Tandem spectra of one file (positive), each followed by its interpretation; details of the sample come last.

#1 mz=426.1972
- (57.034; 13) "C3H5O+"
- (86.096; 4)
- (113.060; 16) "C6H9O2+"
- (117.055; 41) "C5H9O3+"
- (159.065; 100) "C7H11O4+"
- (160.068; 6)
- (171.065; 13) "C8H11O4+"
- (173.081; 16) "C8H13O4+"
- (229.107; 8) "C11H17O5+"
- (233.102; 14) "C10H17O6+"
- (275.113; 13) "C12H19O7+"
- (289.128; 22) "C13H21O7+"
- (343.194; 4)
- (349.148; 6) "C15H25O9+ (C2H7NO2 lost)"
- (391.159; 6) "C17H27O10+ (H2O + NH3 lost)"
Best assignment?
Ion C17H32NO11+, likely [M+NH4]+ of C17H28O11; structure open. Estimated probability 0.96. Retention time: 255 s.

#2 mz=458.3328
- (59.049; 100) "C3H7O+"
- (87.044; 7) "C4H7O2+"
- (89.060; 77) "C4H9O2+"
- (101.060; 15) "C5H9O2+"
- (103.075; 83) "C5H11O2+"
- (117.091; 9) "C6H13O2+"
- (133.086; 20) "C6H13O3+"
- (147.102; 52) "C7H15O3+"
- (161.117; 21) "C8H17O3+"
- (191.128; 10) "C9H19O4+"
- (205.144; 16) "C10H21O4+"
- (219.159; 5) "C11H23O4+"
- (263.186; 5)
- (441.306; 18) "C21H45O9+ (NH3 lost)"
What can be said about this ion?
Ion C21H48NO9+, likely [M+NH4]+ of C21H44O9; structure open. Class: Organooxygen compounds. Estimated probability 0.96. Retention time: 256 s.
Possible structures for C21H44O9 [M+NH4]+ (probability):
- CCCCOCCOCCOCCOCCOCCOCCOCCOCCOC: 0.17
- not listed: 0.83

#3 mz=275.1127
- (57.034; 27) "C3H5O+"
- (98.975; 20)
- (116.986; 12)
- (117.055; 12) "C5H9O3+"
- (159.065; 100) "C7H11O4+"
- (160.069; 7)
- (190.986; 15)
- (235.092; 4)
- (275.113; 7) "C12H19O7+ (precursor)"
Best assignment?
Ion formula C12H19O7+; adduct and structure open. This ion alone may not settle the call. Estimated probability 0.92. Retention time: 246 s.

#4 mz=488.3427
- (59.049; 41) "C3H7O+"
- (87.044; 9) "C4H7O2+"
- (89.060; 100) "C4H9O2+"
- (101.060; 9) "C5H9O2+"
- (103.075; 35) "C5H11O2+"
- (133.086; 54) "C6H13O3+"
- (147.102; 33) "C7H15O3+"
- (161.117; 6) "C8H17O3+"
- (177.112; 7) "C8H17O4+"
- (191.128; 15) "C9H19O4+"
- (205.143; 7) "C10H21O4+"
- (315.112; 12)
- (333.122; 5)
- (471.316; 11) "C22H47O10+ (NH3 lost)"
Identity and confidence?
Ion C22H50NO10+, likely [M+NH4]+ of C22H46O10; structure open. Class: Organooxygen compounds. Estimated probability 0.97. Retention time: 245 s.
Possible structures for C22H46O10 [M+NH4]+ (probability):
- CCCOCCOCCOCCOCCOCCOCCOCCOCCOCCOC: 0.28
- COCCOCCOCCOCCOCCOCCOCCOCCOCCOC(C)C: 0.11
- not listed: 0.61

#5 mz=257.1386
- (67.054; 5) "C5H7+"
- (95.086; 100) "C7H11+"
- (96.089; 7)
- (123.080; 4) "C8H11O+"
- (140.068; 8)
- (141.091; 9) "C8H13O2+"
- (159.102; 25) "C8H15O3+ (C5H6O2 lost)"
- (221.117; 10) "C13H17O3+ (2 H2O lost)"
- (257.138; 37) "C13H21O5+ (precursor)"
What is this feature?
Tentative composition C13H21O5+. Estimated probability 0.72. Retention time: 255 s.

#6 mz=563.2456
- (199.021; 20) "C6H8NaO6+"
- (217.032; 100) "C6H10NaO7+"
- (218.036; 5)
- (369.203; 21) "C21H30NaO4+"
Identity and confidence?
Ion C27H40NaO11+, likely [M+Na]+ of C27H40O11; structure open. Estimated probability 0.96. Retention time: 248 s.

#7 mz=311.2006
- (81.070; 16) "C6H9+"
- (85.028; 28) "C4H5O2+"
- (105.070; 34) "C8H9+"
- (107.085; 9) "C8H11+"
- (117.055; 34)
- (119.086; 33) "C9H11+"
- (131.086; 38) "C10H11+"
- (133.101; 9) "C10H13+"
- (143.086; 11) "C11H11+"
- (145.101; 11) "C11H13+"
- (149.096; 13) "C10H13O+"
- (155.085; 12) "C12H11+"
- (157.101; 28) "C12H13+"
- (159.065; 31)
- (183.117; 11) "C14H15+"
- (209.133; 10) "C16H17+"
- (223.148; 9) "C17H19+ (C4H8O2 lost)"
- (225.164; 10) "C17H21+ (C4H6O2 lost)"
- (229.075; 10)
- (233.102; 16)
- (237.164; 13) "C18H21+ (C3H6O2 lost)"
- (251.180; 15) "C19H23+ (C2H4O2 lost)"
- (264.196; 20)
- (265.196; 11) "C20H25+ (CH2O2 lost)"
- (275.113; 12)
- (275.179; 18) "C21H23+ (2 H2O lost)"
- (293.190; 33) "C21H25O+ (H2O lost)"
- (311.201; 100) "C21H27O2+ (precursor)"
What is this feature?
Ion formula C21H27O2+; adduct and structure open. Estimated probability 0.99. Retention time: 247 s.

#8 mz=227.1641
- (69.070; 9) "C5H9+"
- (81.070; 28) "C6H9+"
- (83.049; 9) "C5H7O+"
- (83.086; 9) "C6H11+"
- (84.960; 9)
- (85.065; 29) "C5H9O+"
- (90.977; 10)
- (93.070; 19) "C7H9+"
- (95.086; 40) "C7H11+"
- (99.081; 11) "C6H11O+"
- (107.086; 15) "C8H11+"
- (109.101; 14) "C8H13+"
- (111.081; 35) "C7H11O+"
- (121.101; 11) "C9H13+"
- (123.080; 13) "C8H11O+"
- (149.133; 12) "C11H17+ (C2H6O3 lost)"
- (161.970; 11)
- (162.007; 11)
- (163.003; 12)
- (163.148; 9) "C12H19+ (CH2O2 + H2O lost)"
- (163.940; 14)
- (173.133; 12) "C13H17+ (3 H2O lost)"
- (181.951; 9)
- (186.956; 9)
- (191.143; 18) "C13H19O+ (2 H2O lost)"
- (209.118; 42)
- (209.153; 48) "C13H21O2+ (H2O lost)"
- (227.164; 100) "C13H23O3+ (precursor)"
Which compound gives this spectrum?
Ion formula C13H23O3+; adduct and structure open. Estimated probability 0.99. Retention time: 253 s.

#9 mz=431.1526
- (57.034; 4) "C3H5O+"
- (113.060; 7) "C6H9O2+"
- (117.055; 4) "C5H9O3+"
- (159.065; 5) "C7H11O4+"
- (171.065; 3) "C8H11O4+"
- (173.081; 6) "C8H13O4+"
- (311.110; 27) "C13H20NaO7+"
- (312.113; 3)
- (371.131; 56) "C15H24NaO9+ (C2H4O2 lost)"
- (372.134; 9)
- (431.152; 100) "C17H28NaO11+ (precursor)"
Best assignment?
Ion C17H28NaO11+, likely [M+Na]+ of C17H28O11; structure open. Estimated probability 0.97. Retention time: 252 s.
Possible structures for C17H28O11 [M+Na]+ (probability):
- CC(=O)OCC(COCC(CO)OCC(COC(C)=O)OC(C)=O)OC(C)=O: 0.20
- CC(=O)OCC(COCC(O)COCC(COC(C)=O)OC(C)=O)OC(C)=O (in silico): 0.13
- CC(=O)OCC(COCC(CO)OC(C)=O)OCC(COC(C)=O)OC(C)=O: 0.09
- not listed: 0.58

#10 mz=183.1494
- (57.070; 25) "C4H9+"
- (72.081; 100) "C4H10N+"
- (83.049; 7) "C5H7O+"
- (100.076; 80) "C5H10NO+ (C5H9N lost)"
- (113.964; 16)
- (131.974; 5)
- (141.959; 5)
- (156.138; 18) "C9H18NO+ (HCN lost)"
- (159.969; 6)
Best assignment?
Ion formula C10H19N2O+; adduct and structure open. Estimated probability 1.00. Retention time: 247 s.

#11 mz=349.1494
- (57.034; 31) "C3H5O+"
- (61.029; 4) "C2H5O2+"
- (75.044; 6) "C3H7O2+"
- (113.060; 17) "C6H9O2+"
- (117.055; 100) "C5H9O3+"
- (118.058; 5)
- (159.065; 13) "C7H11O4+"
- (171.065; 5) "C8H11O4+"
- (173.081; 15) "C8H13O4+"
- (191.091; 11) "C8H15O5+"
- (233.102; 17) "C10H17O6+"
What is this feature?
Tentative composition C15H25O9+. Estimated probability 0.85. Retention time: 248 s.

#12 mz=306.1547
- (55.055; 5) "C4H7+"
- (57.034; 13) "C3H5O+"
- (67.054; 12) "C5H7+"
- (81.070; 4) "C6H9+"
- (83.086; 8) "C6H11+"
- (85.065; 4) "C5H9O+"
- (97.101; 29) "C7H13+"
- (107.086; 8) "C8H11+"
- (113.060; 22) "C6H9O2+"
- (114.063; 10)
- (117.055; 39) "C5H9O3+"
- (125.096; 45) "C8H13O+"
- (135.080; 4) "C9H11O+"
- (159.065; 100) "C7H11O4+"
- (160.069; 7)
- (171.102; 7) "C9H15O3+"
- (189.112; 41) "C9H17O4+"
- (190.116; 5)
- (227.128; 39) "C12H19O4+ (CH5NO3 lost)"
- (228.131; 6)
- (229.107; 25) "C11H17O5+ (C2H7NO2 lost)"
- (245.138; 9) "C12H21O5+ (CH3NO2 lost)"
- (287.149; 46)
- (288.152; 8)
Which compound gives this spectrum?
Ion C13H24NO7+, likely [M+NH4]+ of C13H20O7; structure open. Estimated probability 0.98. Retention time: 259 s.

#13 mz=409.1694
- (57.034; 24) "C3H5O+"
- (89.060; 4) "C4H9O2+"
- (113.060; 4) "C6H9O2+"
- (117.055; 70) "C5H9O3+"
- (137.046; 14)
- (138.050; 4)
- (159.065; 100) "C7H11O4+"
- (160.068; 7)
- (173.081; 6) "C8H13O4+"
- (233.102; 12) "C10H17O6+"
- (275.113; 12) "C12H19O7+"
- (390.185; 9)
Identity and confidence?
Ion C17H29O11+, likely [M+H]+ of C17H28O11; structure open. Class: Glycerolipids. Estimated probability 0.97. Retention time: 245 s.
Possible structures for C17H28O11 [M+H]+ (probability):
- CC(=O)OCC(COCC(CO)OC(C)=O)OCC(COC(C)=O)OC(C)=O: 0.11
- CC(=O)OCC(COCC(CO)OCC(COC(C)=O)OC(C)=O)OC(C)=O: 0.07
- CC(=O)OCC(COCC(O)COCC(COC(C)=O)OC(C)=O)OC(C)=O (in silico): 0.04
- not listed: 0.78

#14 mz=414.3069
- (57.034; 4) "C3H5O+"
- (59.049; 100) "C3H7O+"
- (60.053; 4)
- (87.044; 6) "C4H7O2+"
- (89.060; 53) "C4H9O2+"
- (101.060; 13) "C5H9O2+"
- (103.075; 90) "C5H11O2+"
- (117.091; 11) "C6H13O2+"
- (147.102; 50) "C7H15O3+"
- (161.117; 22) "C8H17O3+"
- (181.086; 17) "C10H13O3+"
- (205.144; 16) "C10H21O4+"
- (219.159; 5) "C11H23O4+"
- (355.101; 5)
- (397.280; 20) "C19H41O8+ (NH3 lost)"
- (398.282; 5)
Best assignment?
Ion C19H44NO8+, likely [M+NH4]+ of C19H40O8; structure open. Class: Organooxygen compounds. Estimated probability 0.95. Retention time: 253 s.
Possible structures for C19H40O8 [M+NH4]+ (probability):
- CC(CO)OCC(C)OCC(C)OCC(C)OCC(C)OCCOCCO (in silico): 0.08
- CC(O)COC(C)COC(C)COC(C)COC(C)COCCOCCO (in silico): 0.03
- not listed: 0.89

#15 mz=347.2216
- (81.070; 6) "C6H9+"
- (83.086; 4) "C6H11+"
- (93.070; 5) "C7H9+"
- (95.086; 4) "C7H11+"
- (107.085; 3) "C8H11+"
- (121.101; 3) "C9H13+"
- (135.117; 6) "C10H15+"
- (139.075; 5) "C8H11O2+"
- (147.117; 6) "C11H15+"
- (149.133; 46) "C11H17+"
- (150.136; 5)
- (225.164; 6) "C17H21+"
- (243.175; 9) "C17H23O+"
- (251.180; 5) "C19H23+ (C2H8O4 lost)"
- (253.195; 5) "C19H25+ (C2H6O4 lost)"
- (269.190; 8) "C19H25O+ (C2H6O3 lost)"
- (271.206; 6) "C19H27O+ (C2H4O3 lost)"
- (281.191; 3) "C20H25O+ (CH6O3 lost)"
- (283.206; 4) "C20H27O+ (CH2O2 + H2O lost)"
- (285.185; 6) "C19H25O2+ (C2H6O2 lost)"
- (287.201; 5) "C19H27O2+ (C2H4O2 lost)"
- (293.190; 5) "C21H25O+ (3 H2O lost)"
- (299.201; 5) "C20H27O2+ (CH4O2 lost)"
- (311.200; 17) "C21H27O2+ (2 H2O lost)"
- (312.204; 3)
- (329.211; 38) "C21H29O3+ (H2O lost)"
- (330.214; 8)
- (347.222; 100) "C21H31O4+ (precursor)"
What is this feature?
Ion formula C21H31O4+; adduct and structure open. Class: Steroids and steroid derivatives. Estimated probability 1.00. Retention time: 247 s.

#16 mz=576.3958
- (59.049; 19) "C3H7O+"
- (87.044; 11) "C4H7O2+"
- (89.060; 100) "C4H9O2+"
- (101.060; 7) "C5H9O2+"
- (103.075; 18) "C5H11O2+"
- (133.086; 64) "C6H13O3+"
- (147.102; 18) "C7H15O3+"
- (177.112; 14) "C8H17O4+"
- (191.128; 10) "C9H19O4+"
- (559.371; 5) "C26H55O12+ (NH3 lost)"
What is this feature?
Ion C26H58NO12+, likely [M+NH4]+ of C26H54O12; structure open. Class: Organooxygen compounds. Estimated probability 0.97. Retention time: 254 s.
Possible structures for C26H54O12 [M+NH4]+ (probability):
- COCCOCCOCCOCCOCCOCCOCCOCCOCCOCCOCCOC(C)C: 0.21
- CCCOCCOCCOCCOCCOCCOCCOCCOCCOCCOCCOCCOC: 0.09
- CCCOCCOCCOCCOCC(COCCOCCOCCOC)OCCOCCOCCOC: 0.04
- not listed: 0.66

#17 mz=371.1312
- (113.060; 4) "C6H9O2+"
- (173.081; 3) "C8H13O4+"
- (213.074; 2) "C8H14NaO5+"
- (229.107; 2) "C11H17O5+"
- (311.110; 39) "C13H20NaO7+ (C2H4O2 lost)"
- (311.182; 5)
- (312.114; 5)
- (371.130; 100) "C15H24NaO9+ (precursor)"
Annotation?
Ion C15H24NaO9+, likely [M+Na]+ of C15H24O9; structure open. Estimated probability 0.98. Retention time: 251 s.

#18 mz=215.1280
- (57.034; 4) "C3H5O+"
- (67.054; 5) "C5H7+"
- (69.070; 3) "C5H9+"
- (81.070; 4) "C6H9+"
- (85.065; 2) "C5H9O+"
- (91.054; 7) "C7H7+"
- (93.070; 3) "C7H9+"
- (95.086; 41) "C7H11+"
- (96.089; 3)
- (105.070; 3) "C8H9+"
- (107.086; 6) "C8H11+"
- (109.101; 12) "C8H13+"
- (116.986; 2)
- (123.117; 3) "C9H15+ (C2H4O4 lost)"
- (133.101; 49) "C10H13+ (CH6O4 lost)"
- (134.105; 5)
- (141.091; 3) "C8H13O2+ (C3H6O2 lost)"
- (143.086; 2) "C11H11+ (H8O4 lost)"
- (149.941; 4)
- (151.112; 32) "C10H15O+ (CH2O2 + H2O lost)"
- (152.115; 4)
- (157.026; 4)
- (159.102; 8) "C8H15O3+ (C3H4O lost)"
- (161.096; 9) "C11H13O+ (3 H2O lost)"
- (172.097; 12)
- (179.107; 7) "C11H15O2+ (2 H2O lost)"
- (197.117; 5) "C11H17O3+ (H2O lost)"
- (215.128; 100) "C11H19O4+ (precursor)"
Which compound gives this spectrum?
Ion formula C11H19O4+; adduct and structure open. Estimated probability 1.00. Retention time: 251 s.

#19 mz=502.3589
- (57.034; 4) "C3H5O+"
- (59.049; 98) "C3H7O+"
- (87.044; 9) "C4H7O2+"
- (89.060; 100) "C4H9O2+"
- (101.060; 19) "C5H9O2+"
- (103.075; 82) "C5H11O2+"
- (117.091; 7) "C6H13O2+"
- (133.086; 34) "C6H13O3+"
- (145.086; 4) "C7H13O3+"
- (147.102; 57) "C7H15O3+"
- (148.105; 4)
- (159.065; 5) "C7H11O4+"
- (161.117; 17) "C8H17O3+"
- (177.112; 4) "C8H17O4+"
- (191.128; 15) "C9H19O4+"
- (205.144; 15) "C10H21O4+"
- (249.169; 6) "C12H25O5+"
- (485.332; 14) "C23H49O10+ (NH3 lost)"
Best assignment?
Ion C23H52NO10+, likely [M+NH4]+ of C23H48O10; structure open. Class: Organooxygen compounds. Estimated probability 0.97. Retention time: 259 s.
Possible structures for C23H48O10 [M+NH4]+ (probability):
- CCCCOCCOCCOCCOCCOCCOCCOCCOCCOCCOC: 0.20
- not listed: 0.80

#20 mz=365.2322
- (61.029; 7) "C2H5O2+"
- (81.070; 6) "C6H9+"
- (95.085; 6) "C7H11+"
- (97.065; 8) "C6H9O+"
- (117.055; 13) "C5H9O3+"
- (121.065; 41) "C8H9O+"
- (123.081; 6) "C8H11O+"
- (145.101; 7) "C11H13+"
- (147.117; 14) "C11H15+"
- (149.133; 13) "C11H17+"
- (159.065; 23) "C7H11O4+"
- (159.117; 5) "C12H15+"
- (161.133; 6) "C12H17+"
- (171.117; 6) "C13H15+"
- (173.081; 6) "C8H13O4+"
- (173.132; 8) "C13H17+"
- (185.133; 13) "C14H17+"
- (194.052; 6)
- (251.180; 7) "C19H23+"
- (269.190; 78) "C19H25O+ (C2H8O4 lost)"
- (270.194; 16)
- (287.201; 6) "C19H27O2+ (C2H6O3 lost)"
- (289.127; 6)
- (293.190; 12) "C21H25O+ (H8O4 lost)"
- (311.201; 11) "C21H27O2+ (3 H2O lost)"
- (329.211; 10) "C21H29O3+ (2 H2O lost)"
- (341.091; 6)
- (365.232; 100) "C21H33O5+ (precursor)"
Annotation?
Tentative composition C21H33O5+. Class: Steroids and steroid derivatives. Estimated probability 0.70. Retention time: 248 s.

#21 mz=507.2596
- (119.085; 7) "C9H11+"
- (131.086; 13) "C10H11+"
- (133.101; 41) "C10H13+"
- (135.117; 23) "C10H15+"
- (145.101; 14) "C11H13+"
- (147.117; 23) "C11H15+"
- (157.101; 10) "C12H13+"
- (159.117; 14) "C12H15+"
- (161.132; 7) "C12H17+"
- (227.180; 9) "C17H23+"
- (253.195; 19) "C19H25+"
- (267.211; 14) "C20H27+"
- (271.205; 8) "C19H27O+"
- (277.195; 28) "C21H25+"
- (283.206; 28) "C20H27O+"
- (285.221; 8) "C20H29O+"
- (295.206; 100) "C21H27O+"
- (296.209; 19)
- (301.216; 11) "C20H29O2+"
- (313.216; 83) "C21H29O2+"
- (314.220; 16)
- (331.227; 40) "C21H31O3+"
- (332.230; 8)
- (429.228; 8) "C25H33O6+ (C2H6O3 lost)"
- (449.272; 24)
- (459.238; 22) "C26H35O7+ (CH4O2 lost)"
- (471.238; 23) "C27H35O7+ (2 H2O lost)"
- (489.248; 22) "C27H37O8+ (H2O lost)"
Identity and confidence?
Ion formula C27H39O9+; adduct and structure open. Class: Steroids and steroid derivatives. Estimated probability 0.92. Retention time: 249 s.
Possible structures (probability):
- Cortolone-3-glucuronide, CC12CC(OC3OC(C(=O)O)C(O)C(O)C3O)CCC1CCC1C2C(=O)CC2(C)C1CCC2(O)C(O)CO as [M+H-2H2O]+: 0.18
- CC12CCC(OC3OC(C(=O)O)C(O)C(O)C3O)CC1CCC1C2C(O)CC2(C)C1CCC2(O)C(=O)CO as [M+H-2H2O]+: 0.11
- CC12CC(=O)C3C(CCC4CC(OC5OC(C(=O)O)C(O)C(O)C5O)CCC43C)C1CCC2C(=O)CO as [M+H-H2O]+: 0.06
- CC12CC(=O)C3C(CCC4CC(O)CCC43C)C1CCC2C(=O)COC1OC(C(=O)O)C(O)C(O)C1O as [M+H-H2O]+: 0.04
- not listed: 0.61

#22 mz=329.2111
- (81.070; 52) "C6H9+"
- (95.086; 15) "C7H11+"
- (105.070; 21) "C8H9+"
- (107.086; 14) "C8H11+"
- (119.086; 17) "C9H11+"
- (131.086; 27) "C10H11+"
- (133.101; 24) "C10H13+"
- (143.086; 20) "C11H11+"
- (145.101; 21) "C11H13+"
- (157.101; 24) "C12H13+"
- (159.117; 25) "C12H15+"
- (183.117; 16) "C14H15+"
- (199.148; 18) "C15H19+"
- (203.143; 19) "C14H19O+"
- (209.132; 17) "C16H17+"
- (225.164; 33) "C17H21+"
- (227.179; 19) "C17H23+"
- (237.164; 18) "C18H21+ (C3H8O3 lost)"
- (251.180; 40) "C19H23+ (C2H6O3 lost)"
- (252.186; 25) "C19H24+•"
- (253.195; 23) "C19H25+ (C2H4O3 lost)"
- (265.196; 16) "C20H25+ (CH2O2 + H2O lost)"
- (275.179; 20) "C21H23+ (3 H2O lost)"
- (281.190; 38) "C20H25O+ (CH4O2 lost)"
- (293.190; 49) "C21H25O+ (2 H2O lost)"
- (311.200; 87) "C21H27O2+ (H2O lost)"
- (312.204; 18)
- (329.212; 100) "C21H29O3+ (precursor)"
What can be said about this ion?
Ion formula C21H29O3+; adduct and structure open. Estimated probability 1.00. Retention time: 247 s.

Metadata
Organism or sample type: Baboon
Mass spectrometer: Q Exactive
Preparation in this study: Polar C18 column, positive polarity, Q Exactive Plus, data-dependent MS2.
Study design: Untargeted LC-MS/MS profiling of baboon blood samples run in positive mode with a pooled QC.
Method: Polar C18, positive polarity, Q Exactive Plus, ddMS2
Material: blood
Project: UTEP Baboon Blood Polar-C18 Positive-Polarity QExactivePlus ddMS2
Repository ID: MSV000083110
